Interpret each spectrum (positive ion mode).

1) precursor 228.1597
Mz 228.1591 Int 36 [precursor]
Mz 211.1327 Int 14 [C12H19O3+]
Mz 210.1489 Int 100 [C12H20NO2+]
Mz 193.1222 Int 16 [C12H17O2+]
Mz 182.1540 Int 33 [C11H20NO+]
Mz 181.9508 Int 8
Mz 175.1117 Int 25 [C12H15O+]
Mz 165.1274 Int 43 [C11H17O+]
Mz 163.9400 Int 11
Mz 157.1010 Int 15 [C12H13+]
Mz 147.1168 Int 84 [C11H15+]
Mz 128.0706 Int 40 [C6H10NO2+]
Mz 123.1169 Int 11 [C9H15+]
Mz 121.1014 Int 9 [C9H13+]
Mz 119.0856 Int 15 [C9H11+]
Mz 111.0442 Int 12 [C6H7O2+]
Mz 105.0701 Int 11 [C8H9+]
Mz 100.0758 Int 14 [C5H10NO+]
Mz 93.0698 Int 6 [C7H9+]
Mz 91.0540 Int 9 [C7H7+]
Mz 83.0856 Int 7 [C6H11+]
Mz 81.0700 Int 14 [C6H9+]
Annotation: The ion is C12H22NO3+. tR 5.6 min.

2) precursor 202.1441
Mz 171.1016 Int 5 [C9H15O3+]
Mz 170.1176 Int 100 [C9H16NO2+]
Mz 167.1069 Int 4 [C10H15O2+]
Mz 157.1221 Int 2
Mz 153.0910 Int 17 [C9H13O2+]
Mz 152.1071 Int 5 [C9H14NO+]
Mz 149.0963 Int 3
Mz 142.1226 Int 12 [C8H16NO+]
Mz 135.0804 Int 21 [C9H11O+]
Mz 125.0961 Int 45 [C8H13O+]
Mz 124.1121 Int 7 [C8H14N+]
Mz 111.0802 Int 2
Mz 109.1011 Int 2
Mz 107.0855 Int 24 [C8H11+]
Mz 97.1012 Int 28 [C7H13+]
Mz 93.0697 Int 4
Mz 83.0857 Int 11 [C6H11+]
Mz 81.0701 Int 3
Mz 79.0544 Int 4 [C6H7+]
Annotation: The ion is C10H20NO3+. Likely class: Fatty Acyls. tR 5.6 min.

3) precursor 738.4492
Mz 219.1233 Int 4
Mz 177.1120 Int 4 [C8H17O4+]
Mz 133.0859 Int 20 [C6H13O3+]
Mz 131.0701 Int 5 [C6H11O3+]
Mz 89.0598 Int 29 [C4H9O2+]
Mz 87.0442 Int 100 [C4H7O2+]
Annotation: Ion C32H68NO17+, likely [M+NH4]+ of C32H64O17; structure open. tR 5.6 min.
Ranked candidates for C32H64O17 [M+NH4]+: CC(=O)OCCOCCOCCOCCOCCOCCOCCOCCOCCOCCOCCOCCOCCOCCOCCO: 0.44; other: 0.56

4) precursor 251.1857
Mz 251.1855 Int 13 [precursor]
Mz 195.1230 Int 10 [C8H19O5+]
Mz 177.1126 Int 3 [C8H17O4+]
Mz 173.0957 Int 3
Mz 168.0609 Int 3
Mz 145.1226 Int 13 [C8H17O2+]
Mz 133.0860 Int 24 [C6H13O3+]
Mz 117.0907 Int 3 [C6H13O2+]
Mz 109.9853 Int 3
Mz 101.0961 Int 16 [C6H13O+]
Mz 89.0598 Int 100 [C4H9O2+]
Mz 83.0855 Int 4 [C6H11+]
Annotation: Tetraethyleneglycol monobutyl ether, C12H26O5, [M+H]+, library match (level 2). SMILES CCCCOCCOCCOCCOCCO. tR 5.7 min.

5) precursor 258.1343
Mz 258.1334 Int 7 [precursor]
Mz 223.0971 Int 5 [C12H15O4+]
Mz 195.1016 Int 6 [C11H15O3+]
Mz 185.0447 Int 27 [C8H9O5+]
Mz 167.0340 Int 75
Mz 139.0390 Int 100 [C7H7O3+]
Mz 125.0234 Int 4 [C6H5O3+]
Mz 118.0862 Int 7
Mz 111.0440 Int 11 [C6H7O2+]
Mz 99.0440 Int 3
Annotation: Ion C12H20NO5+, likely [M+NH4]+ of C12H16O5; structure open. tR 5.7 min.

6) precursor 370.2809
Mz 353.2532 Int 46 [C17H37O7+]
Mz 266.2567 Int 3
Mz 246.2308 Int 4
Mz 237.1697 Int 9 [C11H25O5+]
Mz 233.1752 Int 9
Mz 195.8610 Int 3
Mz 179.1282 Int 4
Mz 175.1330 Int 35 [C9H19O3+]
Mz 161.1176 Int 15 [C8H17O3+]
Mz 117.0911 Int 100 [C6H13O2+]
Mz 115.0754 Int 71 [C6H11O2+]
Mz 103.0754 Int 36 [C5H11O2+]
Mz 101.0967 Int 4
Mz 101.0603 Int 6 [C5H9O2+]
Annotation: Ion C17H40NO7+, likely [M+NH4]+ of C17H36O7; structure open. tR 5.7 min.

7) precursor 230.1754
Mz 213.1486 Int 100 [C12H21O3+]
Mz 174.1489 Int 81 [C9H20NO2+]
Mz 173.1173 Int 17 [C9H17O3+]
Mz 157.1224 Int 15 [C9H17O2+]
Mz 156.1384 Int 58 [C9H18NO+]
Mz 155.1067 Int 9 [C9H15O2+]
Mz 139.1117 Int 97 [C9H15O+]
Mz 137.0962 Int 5 [C9H13O+]
Mz 121.1012 Int 30 [C9H13+]
Mz 119.0855 Int 5 [C9H11+]
Mz 111.1168 Int 11 [C8H15+]
Mz 109.1012 Int 44 [C8H13+]
Mz 100.0757 Int 6 [C5H10NO+]
Mz 97.1012 Int 19 [C7H13+]
Mz 97.0648 Int 12 [C6H9O+]
Mz 95.0856 Int 12 [C7H11+]
Mz 93.0699 Int 13 [C7H9+]
Mz 87.0442 Int 12 [C4H7O2+]
Mz 86.0601 Int 4
Mz 83.0493 Int 5 [C5H7O+]
Mz 81.0701 Int 20 [C6H9+]
Mz 79.0544 Int 4
Annotation: The ion is C12H24NO3+. tR 5.7 min.

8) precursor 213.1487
Mz 213.1480 Int 100 [precursor]
Mz 197.1105 Int 3
Mz 195.1310 Int 8
Mz 179.1003 Int 2
Mz 173.1172 Int 19 [C9H17O3+]
Mz 155.1068 Int 7 [C9H15O2+]
Mz 145.0428 Int 11
Mz 137.0961 Int 4 [C9H13O+]
Mz 131.0273 Int 2
Mz 129.0478 Int 7
Mz 121.1013 Int 2
Mz 119.0855 Int 6 [C9H11+]
Mz 111.0803 Int 3 [C7H11O+]
Mz 109.1012 Int 59 [C8H13+]
Mz 107.0857 Int 2
Mz 95.0857 Int 3 [C7H11+]
Mz 93.0699 Int 3 [C7H9+]
Mz 91.0544 Int 2
Mz 87.0441 Int 5 [C4H7O2+]
Mz 83.0857 Int 3 [C6H11+]
Mz 83.0217 Int 2
Mz 81.0700 Int 4 [C6H9+]
Annotation: The ion is C12H21O3+. tR 5.7 min.

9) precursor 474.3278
Mz 464.9670 Int 3
Mz 460.4773 Int 3
Mz 457.3010 Int 17 [C21H45O10+]
Mz 221.1380 Int 5 [C10H21O5+]
Mz 177.1121 Int 16 [C8H17O4+]
Mz 176.9013 Int 3
Mz 175.1332 Int 16 [C9H19O3+]
Mz 133.0859 Int 51 [C6H13O3+]
Mz 131.1066 Int 38 [C7H15O2+]
Mz 117.0910 Int 5 [C6H13O2+]
Mz 106.1371 Int 3
Mz 89.0599 Int 100 [C4H9O2+]
Mz 87.0807 Int 16 [C5H11O+]
Mz 87.0442 Int 7 [C4H7O2+]
Annotation: Ion C21H48NO10+, likely [M+NH4]+ of C21H44O10; structure open. tR 5.7 min.
Ranked candidates for C21H44O10 [M+NH4]+: CCCOCCOCCOCCOCCOCCOCCOCCOCCOCCO: 0.44; CC(C)OCCOCCOCCOCCOCCOCCOCCOCCOCCO: 0.14; CC(C)C(O)COCCOCCOCCOCCOCCOCCOCCOCCO: 0.04; other: 0.38

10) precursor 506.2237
Mz 498.5064 Int 4
Mz 471.1872 Int 100 [C22H31O11+]
Mz 389.1817 Int 11 [C18H29O9+]
Mz 371.1699 Int 59 [C18H27O8+]
Mz 326.1986 Int 4
Mz 323.1512 Int 19 [C20H21NO3+•]
Mz 314.1120 Int 4
Mz 271.1182 Int 5 [C13H19O6+]
Mz 253.1068 Int 9 [C13H17O5+]
Mz 235.0969 Int 6 [C13H15O4+]
Mz 219.0865 Int 21 [C9H15O6+]
Mz 211.0970 Int 8 [C11H15O4+]
Mz 207.1023 Int 9 [C12H15O3+]
Mz 201.0749 Int 5 [C9H13O5+]
Mz 191.1068 Int 36 [C12H15O2+]
Mz 165.0910 Int 19 [C10H13O2+]
Mz 145.1017 Int 5 [C11H13+]
Mz 137.0812 Int 9 [C5H13O4+]
Mz 131.0858 Int 5 [C10H11+]
Mz 101.0594 Int 5 [C5H9O2+]
Mz 83.0493 Int 57 [C5H7O+]
Annotation: Ion C22H36NO12+; neutral C22H32O12, RDBE 7; structure open. tR 5.8 min.

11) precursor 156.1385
Mz 156.1385 Int 100 [precursor]
Mz 139.1120 Int 76 [C9H15O+]
Mz 130.0630 Int 6
Mz 121.1012 Int 30 [C9H13+]
Mz 114.9663 Int 7
Mz 114.1278 Int 11 [C7H16N+]
Mz 114.0915 Int 11 [C6H12NO+]
Mz 113.9634 Int 6
Mz 111.1170 Int 16 [C8H15+]
Mz 100.0758 Int 27 [C5H10NO+]
Mz 97.1013 Int 56 [C7H13+]
Mz 97.0649 Int 25 [C6H9O+]
Mz 95.0856 Int 15 [C7H11+]
Mz 93.0699 Int 14 [C7H9+]
Mz 90.9480 Int 6
Mz 86.0602 Int 20 [C4H8NO+]
Mz 83.0493 Int 10 [C5H7O+]
Mz 81.0701 Int 21 [C6H9+]
Annotation: The ion is C9H18NO+. Co-elutes with scan 7, which gives this ion as a fragment: possibly formed in the source. tR 5.8 min.

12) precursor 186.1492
Mz 186.1489 Int 99 [precursor]
Mz 169.1225 Int 3
Mz 163.0022 Int 4
Mz 154.1227 Int 35 [C9H16NO+]
Mz 137.0961 Int 100 [C9H13O+]
Mz 136.1121 Int 8 [C9H14N+]
Mz 134.0964 Int 13 [C9H12N+]
Mz 124.1121 Int 3
Mz 119.0856 Int 54 [C9H11+]
Mz 112.1122 Int 6 [C7H14N+]
Mz 112.0758 Int 3
Mz 111.0805 Int 3
Mz 109.1012 Int 88 [C8H13+]
Mz 109.0649 Int 3
Mz 100.0757 Int 4 [C5H10NO+]
Mz 95.0856 Int 81 [C7H11+]
Mz 95.0492 Int 3
Mz 93.0699 Int 26 [C7H9+]
Mz 91.0543 Int 23 [C7H7+]
Mz 84.9598 Int 7
Mz 81.0701 Int 5 [C6H9+]
Mz 79.0544 Int 3
Annotation: The ion is C10H20NO2+. tR 5.8 min.

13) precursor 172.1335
Mz 172.1334 Int 4 [precursor]
Mz 155.1067 Int 13 [C9H15O2+]
Mz 148.9771 Int 5
Mz 137.0961 Int 6 [C9H13O+]
Mz 119.0855 Int 8 [C9H11+]
Mz 111.0804 Int 4
Mz 109.1012 Int 100 [C8H13+]
Mz 95.0855 Int 7 [C7H11+]
Mz 93.0699 Int 2
Mz 91.0542 Int 3
Mz 83.0857 Int 5 [C6H11+]
Mz 81.0701 Int 5 [C6H9+]
Annotation: Ion C9H18NO2+, likely [M+NH4]+ of C9H14O2; structure open. tR 5.8 min.

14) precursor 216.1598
Mz 199.1329 Int 2
Mz 198.1489 Int 100 [C11H20NO2+]
Mz 180.1383 Int 7 [C11H18NO+]
Mz 170.1540 Int 8 [C10H20NO+]
Mz 163.1119 Int 4 [C11H15O+]
Mz 153.1274 Int 14 [C10H17O+]
Mz 152.1435 Int 22 [C10H18N+]
Mz 145.1012 Int 2
Mz 135.1169 Int 26 [C10H15+]
Mz 121.1012 Int 2
Mz 114.0914 Int 2
Mz 111.1169 Int 3
Mz 111.0805 Int 2
Mz 109.1012 Int 2
Mz 107.0856 Int 6 [C8H11+]
Mz 100.0757 Int 3
Mz 97.0648 Int 5 [C6H9O+]
Mz 95.0856 Int 3
Mz 93.0700 Int 4 [C7H9+]
Mz 81.0701 Int 3
Mz 79.0545 Int 2
Annotation: Ion C11H22NO3+, likely [M+H]+ of C11H21NO3; structure open. tR 5.8 min.
Ranked candidates for C11H21NO3 [M+H]+: 11-amino-11-oxoundecanoic acid, NC(=O)CCCCCCCCCC(=O)O (in silico): 0.19; 11-amino-2-oxoundecanoic acid, NCCCCCCCCCC(=O)C(=O)O: 0.03; other: 0.78

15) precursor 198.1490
Mz 198.1489 Int 100 [precursor]
Mz 180.1384 Int 8 [C11H18NO+]
Mz 170.1540 Int 15 [C10H20NO+]
Mz 163.1120 Int 8 [C11H15O+]
Mz 153.1275 Int 33 [C10H17O+]
Mz 152.1435 Int 65 [C10H18N+]
Mz 145.1013 Int 6 [C11H13+]
Mz 135.1169 Int 72 [C10H15+]
Mz 121.1012 Int 7 [C9H13+]
Mz 114.0914 Int 8 [C6H12NO+]
Mz 111.1169 Int 10 [C8H15+]
Mz 111.0806 Int 7 [C7H11O+]
Mz 109.1013 Int 8 [C8H13+]
Mz 107.0856 Int 24 [C8H11+]
Mz 100.0758 Int 10 [C5H10NO+]
Mz 97.0649 Int 18 [C6H9O+]
Mz 95.0856 Int 12 [C7H11+]
Mz 93.0700 Int 20 [C7H9+]
Mz 91.0543 Int 9 [C7H7+]
Mz 83.0857 Int 7 [C6H11+]
Mz 81.0701 Int 13 [C6H9+]
Mz 79.0545 Int 10 [C6H7+]
Annotation: The ion is C11H20NO2+. tR 5.8 min.

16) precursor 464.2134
Mz 455.3280 Int 6
Mz 429.1760 Int 19 [C20H29O10+]
Mz 411.1648 Int 100 [C20H27O9+]
Mz 329.1599 Int 16 [C16H25O7+]
Mz 311.1489 Int 81 [C16H23O6+]
Mz 263.1282 Int 11
Mz 219.0865 Int 51 [C9H15O6+]
Mz 211.0963 Int 3
Mz 210.1485 Int 3
Mz 201.0751 Int 5 [C9H13O5+]
Mz 193.0857 Int 9 [C11H13O3+]
Mz 171.0651 Int 3
Mz 165.0910 Int 58 [C10H13O2+]
Mz 137.0959 Int 4 [C9H13O+]
Mz 119.0703 Int 4 [C5H11O3+]
Mz 114.0912 Int 5
Mz 109.1012 Int 5 [C8H13+]
Mz 101.0598 Int 12 [C5H9O2+]
Mz 101.0234 Int 5 [C4H5O3+]
Mz 100.1120 Int 6
Mz 89.0599 Int 3
Mz 83.0493 Int 35 [C5H7O+]
Annotation: The ion is C20H34NO11+. tR 5.8 min.

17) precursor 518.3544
Mz 501.3270 Int 12 [C23H49O11+]
Mz 466.4145 Int 4
Mz 426.9387 Int 5
Mz 324.9513 Int 5
Mz 301.1520 Int 4
Mz 177.1120 Int 24 [C8H17O4+]
Mz 175.1330 Int 9 [C9H19O3+]
Mz 133.0861 Int 50 [C6H13O3+]
Mz 131.9941 Int 4
Mz 131.1065 Int 29 [C7H15O2+]
Mz 117.0909 Int 7 [C6H13O2+]
Mz 89.0598 Int 100 [C4H9O2+]
Mz 87.0806 Int 17 [C5H11O+]
Mz 87.0441 Int 9 [C4H7O2+]
Annotation: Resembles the [M+NH4]+ spectrum of dodecaethylene glycol (OCCOCCOCCOCCOCCOCCOCCOCCOCCOCCOCCOCCO, m/z 564.3590); the precursor differs by -CH2O2. So [M+NH4]+ of C23H48O11. The link is tentative. tR 5.9 min.

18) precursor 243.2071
Mz 243.2059 Int 5 [precursor]
Mz 226.1800 Int 9 [C13H24NO2+]
Mz 199.1323 Int 6
Mz 198.1488 Int 100 [C11H20NO2+]
Mz 197.0123 Int 8
Mz 181.1223 Int 54
Mz 180.1384 Int 6 [C11H18NO+]
Mz 163.1120 Int 28
Mz 154.0496 Int 5
Mz 145.1015 Int 10
Mz 137.0966 Int 6
Mz 135.1168 Int 64 [C10H15+]
Mz 123.0802 Int 6 [C8H11O+]
Mz 121.1009 Int 7 [C9H13+]
Mz 119.0861 Int 6 [C9H11+]
Mz 107.0852 Int 9 [C8H11+]
Mz 97.0648 Int 10 [C6H9O+]
Mz 95.0858 Int 5 [C7H11+]
Mz 93.0699 Int 8 [C7H9+]
Mz 85.0649 Int 5 [C5H9O+]
Mz 81.0699 Int 6 [C6H9+]
Mz 79.0546 Int 6 [C6H7+]
Annotation: The ion is C13H27N2O2+. This ion alone may not settle the call. tR 5.9 min.

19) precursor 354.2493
Mz 337.2224 Int 11 [C16H33O7+]
Mz 319.2117 Int 71 [C16H31O6+]
Mz 275.1857 Int 5 [C14H27O5+]
Mz 251.1855 Int 3
Mz 231.1592 Int 28
Mz 187.1329 Int 21 [C10H19O3+]
Mz 181.9519 Int 2
Mz 177.1116 Int 3
Mz 169.1224 Int 100 [C10H17O2+]
Mz 143.1070 Int 11 [C8H15O2+]
Mz 133.0859 Int 8 [C6H13O3+]
Mz 125.0961 Int 49 [C8H13O+]
Mz 107.0856 Int 10 [C8H11+]
Mz 101.0598 Int 16 [C5H9O2+]
Mz 99.0441 Int 6 [C5H7O2+]
Mz 97.1012 Int 29 [C7H13+]
Mz 89.0598 Int 25 [C4H9O2+]
Mz 83.0858 Int 4 [C6H11+]
Mz 81.0699 Int 4
Mz 79.0545 Int 4
Annotation: Ion C16H36NO7+, likely [M+NH4]+ of C16H32O7; structure open. tR 5.9 min.

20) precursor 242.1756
Mz 242.1755 Int 19 [precursor]
Mz 225.1487 Int 24 [C13H21O3+]
Mz 224.1648 Int 42 [C13H22NO2+]
Mz 207.1380 Int 100 [C13H19O2+]
Mz 189.1274 Int 87 [C13H17O+]
Mz 179.1428 Int 16 [C12H19O+]
Mz 171.1170 Int 32 [C13H15+]
Mz 161.1326 Int 46 [C12H17+]
Mz 147.1168 Int 14 [C11H15+]
Mz 133.1011 Int 9 [C10H13+]
Mz 129.0700 Int 7 [C10H9+]
Mz 125.0596 Int 5 [C7H9O2+]
Mz 123.0804 Int 15 [C8H11O+]
Mz 119.0857 Int 5 [C9H11+]
Mz 111.0805 Int 5 [C7H11O+]
Mz 111.0440 Int 17 [C6H7O2+]
Mz 109.0646 Int 7 [C7H9O+]
Mz 105.0700 Int 5 [C8H9+]
Mz 95.0856 Int 7 [C7H11+]
Mz 93.0697 Int 6 [C7H9+]
Mz 91.0543 Int 6 [C7H7+]
Mz 81.0701 Int 7 [C6H9+]
Annotation: The ion is C13H24NO3+. tR 5.9 min.

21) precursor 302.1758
Mz 302.1753 Int 66 [precursor]
Mz 267.1383 Int 12 [C18H19O2+]
Mz 168.1017 Int 3
Mz 135.0804 Int 100 [C9H11O+]
Mz 107.0492 Int 7 [C7H7O+]
Annotation: The ion is C18H24NO3+. tR 6.0 min.

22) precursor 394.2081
Mz 359.1701 Int 89 [C17H27O8+]
Mz 341.1589 Int 2
Mz 231.1229 Int 46 [C11H19O5+]
Mz 213.1122 Int 100 [C11H17O4+]
Mz 203.0917 Int 19 [C9H15O5+]
Mz 185.0809 Int 28 [C9H13O4+]
Mz 175.0967 Int 34 [C8H15O4+]
Mz 157.0859 Int 14 [C8H13O3+]
Mz 147.0653 Int 6 [C6H11O4+]
Mz 139.0754 Int 2
Mz 129.0909 Int 3
Mz 129.0547 Int 14 [C6H9O3+]
Mz 111.0803 Int 17 [C7H11O+]
Mz 111.0441 Int 20 [C6H7O2+]
Mz 101.0598 Int 9 [C5H9O2+]
Mz 83.0857 Int 23 [C6H11+]
Mz 83.0493 Int 4 [C5H7O+]
Annotation: Ion C17H32NO9+, likely [M+NH4]+ of C17H28O9; structure open. tR 6.0 min.

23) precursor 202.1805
Mz 202.1800 Int 11 [precursor]
Mz 185.1542 Int 6 [C11H21O2+]
Mz 184.1701 Int 21 [C11H22NO+]
Mz 167.1432 Int 51 [C11H19O+]
Mz 149.1326 Int 100 [C11H17+]
Mz 146.9613 Int 6
Mz 142.1590 Int 51 [C9H20N+]
Mz 128.0823 Int 5
Mz 125.0961 Int 6 [C8H13O+]
Mz 121.1011 Int 22 [C9H13+]
Mz 114.0913 Int 7 [C6H12NO+]
Mz 111.0807 Int 22 [C7H11O+]
Mz 109.1013 Int 9 [C8H13+]
Mz 107.0855 Int 20 [C8H11+]
Mz 100.0758 Int 9 [C5H10NO+]
Mz 97.1013 Int 13 [C7H13+]
Mz 97.0647 Int 18 [C6H9O+]
Mz 95.0856 Int 7 [C7H11+]
Mz 93.0699 Int 20 [C7H9+]
Mz 83.0857 Int 43 [C6H11+]
Mz 81.0701 Int 15 [C6H9+]
Mz 79.0548 Int 6 [C6H7+]
Annotation: The ion is C11H24NO2+. tR 6.0 min.

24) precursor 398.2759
Mz 381.2483 Int 7 [C18H37O8+]
Mz 363.2379 Int 41 [C18H35O7+]
Mz 319.2125 Int 3
Mz 275.1857 Int 14
Mz 239.1496 Int 4 [C10H23O6+]
Mz 231.1595 Int 13
Mz 187.1330 Int 20 [C10H19O3+]
Mz 177.1113 Int 2
Mz 169.1224 Int 100 [C10H17O2+]
Mz 151.0962 Int 3
Mz 143.1068 Int 10 [C8H15O2+]
Mz 133.0860 Int 16 [C6H13O3+]
Mz 125.0961 Int 44 [C8H13O+]
Mz 107.0855 Int 8 [C8H11+]
Mz 101.0597 Int 4 [C5H9O2+]
Mz 99.0440 Int 7 [C5H7O2+]
Mz 97.1013 Int 22 [C7H13+]
Mz 89.0599 Int 26 [C4H9O2+]
Mz 87.0442 Int 3
Mz 83.0857 Int 4 [C6H11+]
Mz 81.0700 Int 4
Mz 79.0545 Int 3
Annotation: Ion C18H40NO8+, likely [M+NH4]+ of C18H36O8; structure open. tR 6.1 min.

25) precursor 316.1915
Mz 316.1907 Int 100 [precursor]
Mz 267.1381 Int 13 [C18H19O2+]
Mz 250.9373 Int 1
Mz 241.1229 Int 1
Mz 232.9276 Int 2
Mz 182.1179 Int 2 [C10H16NO2+]
Mz 180.1020 Int 2 [C10H14NO2+]
Mz 173.0966 Int 1
Mz 164.1067 Int 1
Mz 135.0804 Int 42 [C9H11O+]
Mz 133.0646 Int 1
Mz 107.0492 Int 4 [C7H7O+]
Mz 88.0758 Int 20 [C4H10NO+]
Annotation: Ion C19H26NO3+, likely [M+H]+ of C19H25NO3; structure open. tR 6.1 min.
Ranked candidates for C19H25NO3 [M+H]+: CNCC(O)COc1ccc(C(C)(C)c2ccc(O)cc2)cc1 (in silico): 0.21; other: 0.79

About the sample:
Mass spectrometer: Q Exactive
Run type: blank
Method: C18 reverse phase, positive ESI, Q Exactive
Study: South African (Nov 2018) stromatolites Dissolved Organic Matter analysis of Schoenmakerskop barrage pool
